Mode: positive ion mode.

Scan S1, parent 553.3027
86.099	28%
120.082	12% C8H10N+
146.062	33% C9H8NO+
164.072	14% C9H10NO2+
188.145	65% C13H18N+
231.152	14% C14H19N2O+
232.159	25%
242.118	14% C15H16NO2+
243.153	13% C15H19N2O+
259.146	32% C15H19N2O2+
270.113	14%
275.141	24% C15H19N2O3+
282.114	15% C17H16NO3+
383.198	42%
384.201	12%
424.225	11% C24H30N3O4+ (C6H11NO2 lost)
468.214	100% C25H30N3O6+ (C5H11N lost)
469.216	30%
Composition C30H41N4O6+; not identified further. Retention 244 s.

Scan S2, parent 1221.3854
129.056	8% C6H9O3+
147.066	7% C6H11O4+
263.056	3%
281.067	4% C13H13O7+
303.087	100% C16H15O6+
304.091	17%
345.098	12% C18H17O7+
369.098	5% C20H17O7+
413.124	13%
414.128	3%
431.135	15%
432.137	3%
449.145	20%
450.150	4%
465.140	19%
466.143	5%
611.198	3%
Composition C56H69O30+; not identified further. Retention 246 s.
Chance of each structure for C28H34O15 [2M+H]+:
  Hesperidin, COc1ccc(C2CC(=O)c3c(O)cc(OC4OC(COC5OC(C)C(O)C(O)C5O)C(O)C(O)C4O)cc3O2)cc1O (0.24)
  Neohesperidin, COc1ccc(C2CC(=O)c3c(O)cc(OC4OC(CO)C(O)C(O)C4OC4OC(C)C(O)C(O)C4O)cc3O2)cc1O (0.15)
  not listed (0.61)

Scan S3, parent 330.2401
86.099	100% C5H12N+
87.103	5%
143.120	11% C7H15N2O+ (C9H17NO3 lost)
146.119	69% C7H16NO2+ (C9H16N2O2 lost)
147.123	5%
157.135	72% C8H17N2O+ (C8H15NO3 lost)
158.138	5%
160.133	6% C8H18NO2+ (C8H14N2O2 lost)
185.130	4% C9H17N2O2+ (C7H15NO2 lost)
217.157	5% C10H21N2O3+ (C6H11NO lost)
259.202	6% C13H27N2O3+ (C3H5NO lost)
Likely formula C16H31N3O4 ([M+H]+, ion C16H32N3O4+). Retention 248 s.

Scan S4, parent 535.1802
86.100	4%
120.082	7%
136.078	3%
159.093	6%
211.146	3%
217.135	3%
263.137	4%
271.044	11%
287.057	8%
287.127	100% C15H20NaO4+
288.130	16%
491.187	12%
535.182	22% C24H32NaO12+ (precursor)
Likely formula C24H32O12 ([M+Na]+, ion C24H32NaO12+). Retention 251 s.

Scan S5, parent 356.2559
70.067	33% C4H8N+
86.099	7%
119.050	7% C8H7O+
120.082	28%
135.082	4%
136.078	27%
146.119	38% C7H16NO2+
160.135	4%
183.148	13%
194.115	4%
211.147	8% C11H19N2O2+ (C7H15NO2 lost)
243.172	100% C12H23N2O3+ (C6H11NO lost)
244.175	14%
257.186	15%
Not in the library, but it fragments like diprotin A (CCC(C)C(N)C(=O)N1CCCC1C(=O)NC(C(=O)O)C(C)CC) offset by +14.0157 = +CH2. Formula C18H33N3O4, [M+H]+. Treat the relationship as a lead only. Retention 251 s.

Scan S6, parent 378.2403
72.084	18%
86.099	10%
120.082	100% C8H10N+
121.063	4%
121.085	7%
159.114	8% C7H15N2O2+
163.077	7% C10H11O2+
171.150	32% C9H19N2O+
172.156	4%
173.129	25% C8H17N2O2+
180.104	56% C10H14NO2+ (C10H18N2O2 lost)
181.105	4%
194.119	5% C11H16NO2+ (C9H16N2O2 lost)
199.148	5% C10H19N2O2+ (C10H13NO2 lost)
216.078	9%
217.085	3%
233.169	4%
279.173	4% C15H23N2O3+ (C5H9NO lost)
Likely formula C20H31N3O4 ([M+H]+, ion C20H32N3O4+). Retention 253 s.
Chance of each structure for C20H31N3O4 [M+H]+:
  COC(=O)C(Cc1ccccc1)NC(=O)C(NC(=O)C(N)C(C)C)C(C)C (in silico) (0.21)
  not listed (0.79)

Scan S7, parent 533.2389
135.083	12% C9H11O+
149.098	10% C10H13O+
161.061	100% C10H9O2+
162.066	11%
175.076	20% C11H11O2+
187.077	12% C12H11O2+
201.127	10% C14H17O+
205.050	26% C11H9O4+
213.090	11%
215.106	12%
231.067	16% C13H11O4+
321.188	18% C22H25O2+
339.196	11% C22H27O3+ (C6H10O7 lost)
367.189	11%
385.204	13% C23H29O5+ (C5H8O5 lost)
409.200	11% C25H29O5+ (C3H8O5 lost)
469.222	22% C27H33O7+ (CH2O2 + H2O lost)
515.229	15% C28H35O9+ (H2O lost)
Likely formula C28H36O10 ([M+H]+, ion C28H37O10+). Retention 255 s.
Chance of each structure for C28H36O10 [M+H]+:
  Nomilinic acid, CC(=O)OC(CC(=O)O)C1(C)C(C(C)(C)O)CC(=O)C2(C)C1CCC1(C)C(c3ccoc3)OC(=O)C3OC312 (0.41)
  CC(=O)OC1CC(=O)OCC12C(C(C)(C)O)CC(O)C1(C)C2CCC2(C)C(c3ccoc3)OC(=O)C3OC321 (0.03)
  CC(=O)OC1CC2C(C)(C)OC(=O)CC(O)C2(C)C2C(O)CC3(C)C(c4ccoc4)OC(=O)C4OC43C12C (0.03)
  CC(=O)OC1CC(=O)OC(C)(C)C2C(O)C(O)C3(C)C(CCC4(C)C(c5ccoc5)OC(=O)C5OC543)C12C (in silico) (0.03)
  CC(=O)OC(C)(C)C1C(=O)CC2(C)C(CCC3(C)C(c4ccoc4)OC(=O)C4OC432)C1(C)C(O)CC(=O)O (0.03)
  not listed (0.47)

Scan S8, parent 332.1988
72.084	3%
130.066	7% C9H8N+
132.082	17% C9H10N+
143.075	10%
144.082	13% C10H10N+ (C8H16N2O3 lost)
146.061	4%
159.093	30% C10H11N2+ (C8H15NO3 lost)
160.077	11% C10H10NO+ (C8H16N2O2 lost)
170.062	5% C11H8NO+ (C7H18N2O2 lost)
172.114	6% C12H14N+ (C6H12N2O3 lost)
174.093	31% C11H12NO+ (C7H14N2O2 lost)
188.072	3%
202.088	12% C12H12NO2+ (C6H14N2O lost)
216.104	100% C13H14NO2+ (C5H12N2O lost)
217.106	10%
233.131	7% C13H17N2O2+ (C5H9NO lost)
Likely formula C18H25N3O3 ([M+H]+, ion C18H26N3O3+). Retention 259 s.
Chance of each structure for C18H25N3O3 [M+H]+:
  CCOC(=O)C(Cc1c[nH]c2ccccc12)NC(=O)C(N)C(C)C (in silico) (0.22)
  not listed (0.78)

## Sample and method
Source given for the study: food metagenome
Instrument: maXis
Preparation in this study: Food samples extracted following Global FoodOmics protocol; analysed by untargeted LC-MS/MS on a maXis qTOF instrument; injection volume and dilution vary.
Run details: method: dilution 1x; material: flesh of satsuma mandarin, conventionally grown, whole foods la jolla
Title: GFOP - subsets - Qemistree
